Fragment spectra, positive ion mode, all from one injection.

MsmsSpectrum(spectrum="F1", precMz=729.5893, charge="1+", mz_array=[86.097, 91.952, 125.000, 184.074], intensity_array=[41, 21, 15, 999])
[M+H]+ of SM 36:2;O2, C41H81N2O6P. RT = 8.8 min CE 27.5.
Fragment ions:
- 184.074 C5H15NO4P+
- 86.097 C5H12N+

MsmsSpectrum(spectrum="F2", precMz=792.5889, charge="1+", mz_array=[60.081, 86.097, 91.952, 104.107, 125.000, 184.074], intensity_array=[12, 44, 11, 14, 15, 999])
ether phosphatidylcholine; PC O-38:6; C46H82NO7P; [M+H]+. RT = 8.7 min CE 27.5.
Fragment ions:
- 184.074 C5H15NO4P+
- 86.097 C5H12N+

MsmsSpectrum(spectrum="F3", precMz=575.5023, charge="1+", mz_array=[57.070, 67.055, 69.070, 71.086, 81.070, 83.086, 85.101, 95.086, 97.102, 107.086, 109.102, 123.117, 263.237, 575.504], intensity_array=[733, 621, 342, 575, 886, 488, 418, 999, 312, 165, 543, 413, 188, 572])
The ion is C37H67O4+. RT = 9.5 min CE 27.5.
Fragment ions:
- 575.504 C37H67O4+ precursor
- 263.237 C18H31O+
- 123.117 C9H15+
- 109.102 C8H13+
- 107.086 C8H11+
- 97.102 C7H13+
- 95.086 C7H11+
- 85.101 C6H13+
- 83.086 C6H11+
- 81.070 C6H9+
- 71.086 C5H11+
- 69.070 C5H9+
- 67.055 C5H7+
- 57.070 C4H9+

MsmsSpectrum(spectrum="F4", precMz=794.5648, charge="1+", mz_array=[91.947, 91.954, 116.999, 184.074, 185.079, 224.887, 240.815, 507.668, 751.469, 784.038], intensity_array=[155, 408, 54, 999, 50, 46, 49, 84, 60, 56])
The ion is best explained as C45H81NO8P+. RT = 9.1 min CE 27.5.
Fragment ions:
- 184.074 C5H15NO4P+

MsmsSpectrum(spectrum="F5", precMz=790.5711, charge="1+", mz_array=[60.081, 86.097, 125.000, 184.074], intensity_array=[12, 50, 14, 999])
[M+H]+ of PC O-38:7, C46H80NO7P. RT = 9.3 min CE 27.5.
Fragment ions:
- 184.074 C5H15NO4P+
- 86.097 C5H12N+

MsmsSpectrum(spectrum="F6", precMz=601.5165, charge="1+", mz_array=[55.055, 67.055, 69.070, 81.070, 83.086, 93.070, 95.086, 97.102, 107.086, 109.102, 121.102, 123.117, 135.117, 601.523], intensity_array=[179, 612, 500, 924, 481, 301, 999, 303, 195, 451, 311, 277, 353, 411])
Ion C39H69O4+, likely [M+H-H2O]+ of C39H70O5; structure open. Class: Glycerolipids. RT = 9.0 min CE 27.5.
Fragment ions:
- 601.523 C39H69O4+ precursor
- 135.117 C10H15+
- 123.117 C9H15+
- 121.102 C9H13+
- 109.102 C8H13+
- 107.086 C8H11+
- 97.102 C7H13+
- 95.086 C7H11+
- 93.070 C7H9+
- 83.086 C6H11+
- 81.070 C6H9+
- 69.070 C5H9+
- 67.055 C5H7+
- 55.055 C4H7+

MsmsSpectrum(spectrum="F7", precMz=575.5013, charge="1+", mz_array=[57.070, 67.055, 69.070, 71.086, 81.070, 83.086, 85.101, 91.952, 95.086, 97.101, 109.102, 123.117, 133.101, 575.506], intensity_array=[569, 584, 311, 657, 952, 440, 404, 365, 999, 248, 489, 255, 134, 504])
Ion C37H67O4+, likely [M+H-H2O]+ of C37H68O5; structure open. RT = 8.9 min CE 27.5.
Fragment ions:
- 575.506 C37H67O4+ precursor
- 133.101 C10H13+
- 123.117 C9H15+
- 109.102 C8H13+
- 97.101 C7H13+
- 95.086 C7H11+
- 85.101 C6H13+
- 83.086 C6H11+
- 81.070 C6H9+
- 71.086 C5H11+
- 69.070 C5H9+
- 67.055 C5H7+
- 57.070 C4H9+

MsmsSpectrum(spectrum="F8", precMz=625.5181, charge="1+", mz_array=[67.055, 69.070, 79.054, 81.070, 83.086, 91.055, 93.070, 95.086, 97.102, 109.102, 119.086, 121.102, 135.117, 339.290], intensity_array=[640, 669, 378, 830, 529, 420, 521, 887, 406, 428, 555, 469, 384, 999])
Ion C41H69O4+, likely [M+H-H2O]+ of C41H70O5; structure open. RT = 8.7 min CE 27.5.
Fragment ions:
- 339.290 C21H39O3+
- 135.117 C10H15+
- 121.102 C9H13+
- 119.086 C9H11+
- 109.102 C8H13+
- 97.102 C7H13+
- 95.086 C7H11+
- 93.070 C7H9+
- 91.055 C7H7+
- 83.086 C6H11+
- 81.070 C6H9+
- 79.054 C6H7+
- 69.070 C5H9+
- 67.055 C5H7+

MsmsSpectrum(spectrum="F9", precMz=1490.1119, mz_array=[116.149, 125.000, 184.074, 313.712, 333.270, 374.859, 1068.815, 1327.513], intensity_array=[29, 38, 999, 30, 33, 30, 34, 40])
No confident match or formula. RT = 9.2 min CE 27.5.

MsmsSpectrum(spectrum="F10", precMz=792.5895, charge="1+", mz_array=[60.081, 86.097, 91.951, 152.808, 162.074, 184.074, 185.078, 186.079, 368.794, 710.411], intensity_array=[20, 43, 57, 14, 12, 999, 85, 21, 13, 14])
Lipid: PC O-38:6 (C46H82NO7P, [M+H]+). RT = 9.1 min CE 27.5.
Fragment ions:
- 184.074 C5H15NO4P+
- 86.097 C5H12N+

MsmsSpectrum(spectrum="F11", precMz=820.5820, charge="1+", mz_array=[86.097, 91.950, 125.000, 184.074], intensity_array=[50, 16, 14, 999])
Ion C47H83NO8P+, likely [M+H]+ of C47H82NO8P; structure open. RT = 9.3 min CE 27.5.
Fragment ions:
- 184.074 C5H15NO4P+
- 86.097 C5H12N+

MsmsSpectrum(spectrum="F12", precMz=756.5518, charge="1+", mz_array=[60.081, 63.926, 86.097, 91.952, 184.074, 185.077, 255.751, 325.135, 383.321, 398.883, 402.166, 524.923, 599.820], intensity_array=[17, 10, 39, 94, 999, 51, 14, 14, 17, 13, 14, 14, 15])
PC 34:3, C42H78NO8P, [M+H]+; phosphatidylcholine by its class-specific fragments. RT = 9.1 min CE 27.5.
Fragment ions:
- 184.074 C5H15NO4P+

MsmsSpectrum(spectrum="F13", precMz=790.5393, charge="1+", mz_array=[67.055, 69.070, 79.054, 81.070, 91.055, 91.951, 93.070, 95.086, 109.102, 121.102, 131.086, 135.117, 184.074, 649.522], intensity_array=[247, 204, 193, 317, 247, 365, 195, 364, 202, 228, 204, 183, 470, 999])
The ion is C45H77NO8P+. RT = 9.0 min CE 27.5.
Fragment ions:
- 649.522 C43H69O4+ (loss of C2H8NO4P)
- 184.074 C5H15NO4P+
- 135.117 C10H15+
- 131.086 C10H11+
- 121.102 C9H13+
- 109.102 C8H13+
- 95.086 C7H11+
- 93.070 C7H9+
- 91.055 C7H7+
- 81.070 C6H9+
- 79.054 C6H7+
- 69.070 C5H9+
- 67.055 C5H7+

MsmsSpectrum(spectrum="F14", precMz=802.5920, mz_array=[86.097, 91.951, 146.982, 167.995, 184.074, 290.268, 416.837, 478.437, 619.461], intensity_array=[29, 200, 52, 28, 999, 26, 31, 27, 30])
Unknown. RT = 8.7 min CE 27.5.

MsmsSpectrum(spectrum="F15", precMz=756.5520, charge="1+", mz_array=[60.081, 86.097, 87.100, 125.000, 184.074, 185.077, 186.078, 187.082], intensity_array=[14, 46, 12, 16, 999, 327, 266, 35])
Ion C42H79NO8P+, likely [M+H]+ of C42H78NO8P; structure open. RT = 9.5 min CE 27.5.
Fragment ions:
- 184.074 C5H15NO4P+
- 86.097 C5H12N+

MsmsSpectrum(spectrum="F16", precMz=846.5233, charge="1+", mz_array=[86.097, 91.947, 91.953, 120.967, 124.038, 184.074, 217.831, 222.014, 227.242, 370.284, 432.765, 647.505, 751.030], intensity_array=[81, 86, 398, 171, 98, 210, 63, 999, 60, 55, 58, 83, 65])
Unknown. RT = 8.7 min CE 27.5.

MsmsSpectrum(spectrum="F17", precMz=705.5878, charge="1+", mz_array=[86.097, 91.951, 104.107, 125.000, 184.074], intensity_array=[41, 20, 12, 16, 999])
SM 34:0;O2, C39H81N2O6P, [M+H]+; sphingomyelin by its class-specific fragments. Only the total of carbons and double bonds is known. RT = 9.2 min CE 27.5.
Fragment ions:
- 184.074 C5H15NO4P+
- 86.097 C5H12N+

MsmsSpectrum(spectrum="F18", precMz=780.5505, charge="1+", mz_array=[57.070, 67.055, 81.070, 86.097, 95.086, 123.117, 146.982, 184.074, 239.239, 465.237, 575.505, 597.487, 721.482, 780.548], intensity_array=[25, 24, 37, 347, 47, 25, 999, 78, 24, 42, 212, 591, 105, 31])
The ion is C42H80NNaO8P+. Class: Glycerophospholipids. RT = 9.4 min CE 27.5.
Fragment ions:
- 780.548 C42H80NNaO8P+ precursor
- 721.482 C39H71NaO8P+ (loss of C3H9N)
- 465.237 C23H39NaO6P+
- 146.982 C2H5NaO4P+
- 95.086 C7H11+
- 86.097 C5H12N+

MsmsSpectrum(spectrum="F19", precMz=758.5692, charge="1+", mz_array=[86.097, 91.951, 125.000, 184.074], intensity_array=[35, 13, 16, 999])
[M+H]+ of PC 34:2, C42H80NO8P. RT = 9.4 min CE 27.5.
Fragment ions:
- 184.074 C5H15NO4P+

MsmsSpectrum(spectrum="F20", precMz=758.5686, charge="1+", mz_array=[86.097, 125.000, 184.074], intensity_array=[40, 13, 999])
[M+H]+ of PC 34:2, C42H80NO8P. RT = 9.0 min CE 27.5.
Fragment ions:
- 184.074 C5H15NO4P+
- 86.097 C5H12N+

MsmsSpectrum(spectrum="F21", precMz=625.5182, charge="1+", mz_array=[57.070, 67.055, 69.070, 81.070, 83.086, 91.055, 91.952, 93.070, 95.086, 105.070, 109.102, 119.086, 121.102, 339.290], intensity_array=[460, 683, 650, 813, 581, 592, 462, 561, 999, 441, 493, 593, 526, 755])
The ion is C41H69O4+. RT = 9.4 min CE 27.5.
Fragment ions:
- 339.290 C21H39O3+
- 121.102 C9H13+
- 119.086 C9H11+
- 109.102 C8H13+
- 105.070 C8H9+
- 95.086 C7H11+
- 93.070 C7H9+
- 91.055 C7H7+
- 83.086 C6H11+
- 81.070 C6H9+
- 69.070 C5H9+
- 67.055 C5H7+
- 57.070 C4H9+

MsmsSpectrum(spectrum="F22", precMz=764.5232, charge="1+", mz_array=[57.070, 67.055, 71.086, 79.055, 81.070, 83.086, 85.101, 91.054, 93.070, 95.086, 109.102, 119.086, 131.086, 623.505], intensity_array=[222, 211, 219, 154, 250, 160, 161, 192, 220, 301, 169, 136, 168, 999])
Lipid: PE 38:6 (C43H74NO8P, [M+H]+). RT = 8.8 min CE 27.5.
Fragment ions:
- 623.505 C41H67O4+ (loss of C2H8NO4P)
- 131.086 C10H11+
- 119.086 C9H11+
- 109.102 C8H13+
- 95.086 C7H11+
- 93.070 C7H9+
- 91.054 C7H7+
- 85.101 C6H13+
- 83.086 C6H11+
- 81.070 C6H9+
- 79.055 C6H7+
- 71.086 C5H11+
- 67.055 C5H7+
- 57.070 C4H9+

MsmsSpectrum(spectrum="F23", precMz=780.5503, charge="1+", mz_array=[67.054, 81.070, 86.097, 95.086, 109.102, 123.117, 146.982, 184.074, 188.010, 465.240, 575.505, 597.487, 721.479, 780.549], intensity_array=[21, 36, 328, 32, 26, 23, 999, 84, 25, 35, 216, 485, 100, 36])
Ion C42H80NNaO8P+, likely [M+Na]+ of C42H80NO8P; structure open. Class: Glycerophospholipids. RT = 9.0 min CE 27.5.
Fragment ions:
- 780.549 C42H80NNaO8P+ precursor
- 721.479 C39H71NaO8P+ (loss of C3H9N)
- 146.982 C2H5NaO4P+
- 86.097 C5H12N+

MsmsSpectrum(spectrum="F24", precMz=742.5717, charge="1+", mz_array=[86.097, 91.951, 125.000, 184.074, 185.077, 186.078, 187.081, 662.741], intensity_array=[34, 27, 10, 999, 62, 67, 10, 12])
Lipid: PC O-34:3 (C42H80NO7P, [M+H]+). RT = 8.7 min CE 27.5.
Fragment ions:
- 184.074 C5H15NO4P+

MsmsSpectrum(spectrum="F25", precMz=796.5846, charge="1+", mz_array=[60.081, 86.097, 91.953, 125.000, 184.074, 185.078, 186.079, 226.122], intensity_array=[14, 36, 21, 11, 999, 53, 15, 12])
The ion is C45H83NO8P+. RT = 8.8 min CE 27.5.
Fragment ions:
- 184.074 C5H15NO4P+

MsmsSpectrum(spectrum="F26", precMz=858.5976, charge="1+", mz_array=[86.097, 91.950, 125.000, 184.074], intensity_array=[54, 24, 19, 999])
Ion C50H85NO8P+, likely [M+H]+ of C50H84NO8P; structure open. RT = 8.8 min CE 27.5.
Fragment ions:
- 184.074 C5H15NO4P+
- 86.097 C5H12N+

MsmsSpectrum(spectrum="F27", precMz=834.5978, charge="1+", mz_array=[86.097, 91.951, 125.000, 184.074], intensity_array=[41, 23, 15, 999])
Ion C48H85NO8P+, likely [M+H]+ of C48H84NO8P; structure open. RT = 9.2 min CE 27.5.
Fragment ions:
- 184.074 C5H15NO4P+
- 86.097 C5H12N+

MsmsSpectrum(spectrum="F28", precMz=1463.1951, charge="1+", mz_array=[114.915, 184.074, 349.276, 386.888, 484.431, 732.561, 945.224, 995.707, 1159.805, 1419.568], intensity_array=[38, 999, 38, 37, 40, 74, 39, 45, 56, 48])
Unknown. RT = 8.7 min CE 27.5.

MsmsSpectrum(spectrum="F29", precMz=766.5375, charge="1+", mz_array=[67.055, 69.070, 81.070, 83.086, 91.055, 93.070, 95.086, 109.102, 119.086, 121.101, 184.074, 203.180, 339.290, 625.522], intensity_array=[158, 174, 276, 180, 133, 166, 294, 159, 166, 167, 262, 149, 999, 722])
The ion is C43H77NO8P+. RT = 9.4 min CE 27.5.
Fragment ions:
- 625.522 C41H69O4+ (loss of C2H8NO4P)
- 339.290 C21H39O3+
- 203.180 C15H23+
- 184.074 C5H15NO4P+
- 121.101 C9H13+
- 119.086 C9H11+
- 109.102 C8H13+
- 95.086 C7H11+
- 93.070 C7H9+
- 91.055 C7H7+
- 83.086 C6H11+
- 81.070 C6H9+
- 69.070 C5H9+
- 67.055 C5H7+

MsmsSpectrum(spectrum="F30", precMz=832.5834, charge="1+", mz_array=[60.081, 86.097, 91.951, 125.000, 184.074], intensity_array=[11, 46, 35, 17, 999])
Level 3: PC 40:7 | C48H82NO8P | [M+H]+. RT = 8.8 min CE 27.5.
Fragment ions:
- 184.074 C5H15NO4P+
- 86.097 C5H12N+

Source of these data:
Source: Mus musculus
MS platform: Thermo Q Exactive Orbitrap
Medium: high-fat diet
Treatment: dimethyl fumarate
Material: blood plasma
Sample metadata: diet: HFD; chromatography: Reversed phase; Thermo Acclaim C30 (150 x 2.1mm,3um); sample source: Plasma
Dataset: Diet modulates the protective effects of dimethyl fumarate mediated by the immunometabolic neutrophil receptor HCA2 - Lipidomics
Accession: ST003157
